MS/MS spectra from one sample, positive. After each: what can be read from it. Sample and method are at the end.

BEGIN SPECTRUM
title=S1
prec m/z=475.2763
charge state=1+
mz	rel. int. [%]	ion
86.0969	27.8	C5H12N+
120.0809	10.7	C8H10N+
132.1024	13.5	C6H14NO2+
143.1194	8.5
159.0921	7.3	C10H11N2+
185.1652	14.4	C10H21N2O+
187.1446	100.0	C9H19N2O2+
188.1483	10.9
197.1293	23.7	C10H17N2O2+
201.1240	13.8	C9H17N2O3+
215.1393	25.4	C10H19N2O3+
229.1205	11.4	C13H15N3O+•
243.1340	47.0	C11H19N2O4+
244.1395	8.4
END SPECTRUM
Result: Likely formula C21H38N4O8 ([M+H]+, ion C21H39N4O8+). (p = 0.97). Elutes at 3.9 min.

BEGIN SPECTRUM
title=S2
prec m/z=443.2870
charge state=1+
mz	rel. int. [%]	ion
86.0965	15.0	C5H12N+
101.0717	3.7
120.0805	4.7	C8H10N+
173.1299	11.2
183.1501	6.0	C10H19N2O+
185.1647	3.7
187.1443	41.0	C9H19N2O2+
199.1824	8.0
201.1217	3.7
215.1398	39.4	C10H19N2O3+
216.1433	4.2
229.1550	100.0	C11H21N2O3+
230.1582	11.9
268.1716	3.9
END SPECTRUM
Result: Likely formula C21H38N4O6 ([M+H]+, ion C21H39N4O6+). (p = 0.95). Elutes at 3.9 min.

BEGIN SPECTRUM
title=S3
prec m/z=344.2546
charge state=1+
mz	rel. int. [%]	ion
85.0286	26.9	C4H5O2+
86.0963	100.0	C5H12N+
109.1017	8.1	C8H13+
110.0731	9.0
119.0854	31.5	C9H11+
130.0636	11.5
137.0963	25.0	C9H13O+
144.1020	11.1	C7H14NO2+
162.0533	7.0
165.0922	25.1	C10H13O2+
185.1644	34.5	C10H21N2O+
199.1796	22.8
200.1839	7.0
231.1706	9.0	C11H23N2O3+
END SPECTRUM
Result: Likely formula C17H33N3O4 ([M+H]+, ion C17H34N3O4+). (p = 0.95). Elutes at 3.9 min.

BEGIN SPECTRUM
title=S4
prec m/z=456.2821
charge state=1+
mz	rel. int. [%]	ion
86.0965	22.1	C5H12N+
110.0711	4.7	C5H8N3+
116.0708	11.1	C5H10NO2+
120.0813	5.4	C8H10N+
141.1022	8.0	C7H13N2O+
155.1180	16.7	C8H15N2O+
166.0870	3.1
183.1136	14.9	C9H15N2O2+
200.1396	100.0	C9H18N3O2+
201.1409	10.8
228.1351	27.1	C10H18N3O3+
229.1537	13.7
282.1795	3.4
341.2194	5.1	C16H29N4O4+
END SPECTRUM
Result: Likely formula C21H37N5O6 ([M+H]+, ion C21H38N5O6+). (p = 0.98). Elutes at 3.8 min.
Candidates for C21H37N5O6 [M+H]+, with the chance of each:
CC(C)CC(NC(=O)C(N)CC(N)=O)C(=O)NC(CC(C)C)C(=O)N1CCCC1C(=O)O (in silico): 5%
CCC(C)C(NC(=O)C(N)CC(N)=O)C(=O)NC(CC(C)C)C(=O)N1CCCC1C(=O)O (in silico): 4%
CCC(C)C(NC(=O)C(CC(C)C)NC(=O)C(N)CC(N)=O)C(=O)N1CCCC1C(=O)O (in silico): 3%
something else: 88%

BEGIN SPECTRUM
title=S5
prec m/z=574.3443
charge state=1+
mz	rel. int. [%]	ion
86.0967	31.0	C5H12N+
120.0809	13.9	C8H10N+
147.0769	9.2	C5H11N2O3+
197.1289	17.3	C10H17N2O2+
199.1812	100.0	C11H23N2O+
200.1842	13.4
203.1027	12.5	C8H15N2O4+
215.1395	41.6	C10H19N2O3+
227.1758	72.7	C12H23N2O2+
228.1793	10.4
231.0980	12.8	C9H15N2O5+
243.1344	24.5	C11H19N2O4+
356.2184	48.3	C17H30N3O5+
357.2213	10.7
END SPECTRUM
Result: Likely formula C26H47N5O9 ([M+H]+, ion C26H48N5O9+). (p = 1.00). Elutes at 3.8 min.

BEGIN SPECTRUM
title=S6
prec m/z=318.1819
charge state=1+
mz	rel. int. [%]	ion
86.0969	43.5	C5H12N+
93.0707	14.3	C7H9+
110.0710	11.5	C5H8N3+
121.1011	32.0	C9H13+
122.0255	11.3
130.0631	12.6
135.1177	10.5	C10H15+
139.1121	20.6	C9H15O+
144.0809	9.1	C10H10N+
146.0614	36.1
188.0714	100.0	C11H10NO2+
189.0732	10.7
199.1324	14.3	C11H19O3+
205.0975	9.6	C11H13N2O2+
END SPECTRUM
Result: Likely formula C17H23N3O3 ([M+H]+, ion C17H24N3O3+). (p = 0.98). Elutes at 3.8 min.
Candidates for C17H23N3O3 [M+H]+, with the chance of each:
H-ile-trp-oh, CCC(C)C(N)C(=O)NC(Cc1c[nH]c2ccccc12)C(=O)O: 30%
Leu-Trp, CC(C)CC(N)C(=O)NC(Cc1c[nH]c2ccccc12)C(=O)O: 30%
something else: 40%

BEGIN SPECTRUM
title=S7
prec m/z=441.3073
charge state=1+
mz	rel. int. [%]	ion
86.0965	17.4	C5H12N+
120.0820	4.6
173.1278	3.6
183.1499	11.2	C10H19N2O+
185.1645	7.8	C10H21N2O+
187.1442	16.1	C9H19N2O2+
199.1818	3.7
211.1440	2.7
215.1390	28.0	C10H19N2O3+
216.1408	3.8
229.1551	100.0	C11H21N2O3+
230.1587	12.4
268.1676	3.1
326.2083	6.8	C16H28N3O4+
END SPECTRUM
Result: Likely formula C22H40N4O5 ([M+H]+, ion C22H41N4O5+). (p = 0.98). Elutes at 3.9 min.

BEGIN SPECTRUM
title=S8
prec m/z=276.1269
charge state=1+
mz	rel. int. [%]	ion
93.0705	9.2	C7H9+
95.0855	100.0	C7H11+
96.0888	10.0
105.0007	5.8	C3H5O2S+
107.0856	10.2	C8H11+
109.1013	45.7	C8H13+
119.0855	5.6	C9H11+
120.0820	5.5
122.0274	8.0	C3H8NO2S+
127.0575	6.7	C7H11S+
137.0963	28.1	C9H13O+
141.0725	8.0	C8H13S+
151.0581	5.9	C9H11S+
155.1064	6.6	C9H15O2+
END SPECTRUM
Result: Ion formula C12H22NO4S+; adduct and structure open. Likely class: Carboxylic acids and derivatives. (p = 0.99). Elutes at 3.9 min.

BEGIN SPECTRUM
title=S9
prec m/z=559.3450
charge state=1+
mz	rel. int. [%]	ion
86.0970	81.4	C5H12N+
159.0926	49.9	C10H11N2+
171.1133	41.6	C8H15N2O2+
173.1290	31.5	C8H17N2O2+
200.1397	23.1	C9H18N3O2+
201.1239	23.7	C9H17N2O3+
228.1349	49.0	C10H18N3O3+
269.1614	30.8
287.1717	33.8	C12H23N4O4+
297.1567	100.0	C13H21N4O4+
315.1659	65.2	C13H23N4O5+
319.1125	21.1
400.2577	31.9
410.2409	20.9	C19H32N5O5+
END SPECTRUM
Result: Likely formula C25H46N6O8 ([M+H]+, ion C25H47N6O8+). Likely class: Carboxylic acids and derivatives. (p = 0.94). Elutes at 4.0 min.

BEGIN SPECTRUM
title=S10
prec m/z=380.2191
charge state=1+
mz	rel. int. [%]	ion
86.0966	18.8	C5H12N+
101.0718	9.7	C4H9N2O+
110.0710	6.1	C5H8N3+
120.0801	10.4	C8H10N+
136.0744	3.3
142.1230	13.1	C8H16NO+
143.1175	10.5	C7H15N2O+
156.0784	3.4
159.0775	3.8
166.0856	4.9	C9H12NO2+
169.1341	4.2	C9H17N2O+
187.1445	100.0	C9H19N2O2+
188.1474	8.4
279.1638	3.6
END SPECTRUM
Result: Likely formula C19H29N3O5 ([M+H]+, ion C19H30N3O5+). (p = 0.95). Elutes at 3.9 min.
Candidates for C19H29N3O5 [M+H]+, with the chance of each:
Thr-Ile-Phe, CCC(C)C(NC(=O)C(N)C(C)O)C(=O)NC(Cc1ccccc1)C(=O)O: 44%
Thr-Leu-Phe, CC(C)CC(NC(=O)C(N)C(C)O)C(=O)NC(Cc1ccccc1)C(=O)O: 7%
something else: 49%

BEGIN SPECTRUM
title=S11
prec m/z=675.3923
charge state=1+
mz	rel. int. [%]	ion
86.0969	28.9	C5H12N+
199.1814	75.0	C11H23N2O+
203.1042	31.2	C9H11N6+
219.1344	40.0
227.1757	74.6	C12H23N2O2+
229.1181	23.7	C10H17N2O4+
231.0978	100.0	C9H15N2O5+
310.2140	22.6	C16H28N3O3+
328.2224	27.1
330.1654	67.0
439.2553	31.7
443.2501	24.8
457.2664	43.3
556.3337	28.8	C26H46N5O8+
END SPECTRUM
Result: Likely formula C30H54N6O11 ([M+H]+, ion C30H55N6O11+). (p = 0.96). Elutes at 3.7 min.

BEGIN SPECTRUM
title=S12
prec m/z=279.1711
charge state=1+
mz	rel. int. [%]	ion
79.0538	2.7
86.0968	100.0	C5H12N+
87.0986	7.3
103.0554	2.2
107.0488	4.0
110.0712	3.3
120.0809	64.0	C8H10N+
121.0857	4.8
158.0119	2.1
166.0862	15.3	C9H12NO2+
167.0859	2.9
END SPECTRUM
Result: [M+H]+, C15H22N2O3, CC(C)CC(N)C(=O)NC(Cc1ccccc1)C(=O)O, H-Leu-Phe-OH [level 2] Regioisomers cannot be ruled out by MS2. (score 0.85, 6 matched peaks). Elutes at 3.7 min.

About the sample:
Source: Kyphosus
Instrument: maXis
Study design: Untargeted LC-MS/MS of digesta from gut subsections of Kyphosus fish (stomach, midgut, hindgut, pyloric caeca) to describe how gut metabolomes change along the gastrointestinal tract. The design is observational, with five fish sampled at several gut positions, paired with 16S microbiota profiling.
Sample: method: polar C18, ESI positive, DDA, maXis HD; material: gut digesta; extract: 50% MeOH/H2O; gut section: midgut 2
Title: Fishgut Samples from Kona June 2019
Repository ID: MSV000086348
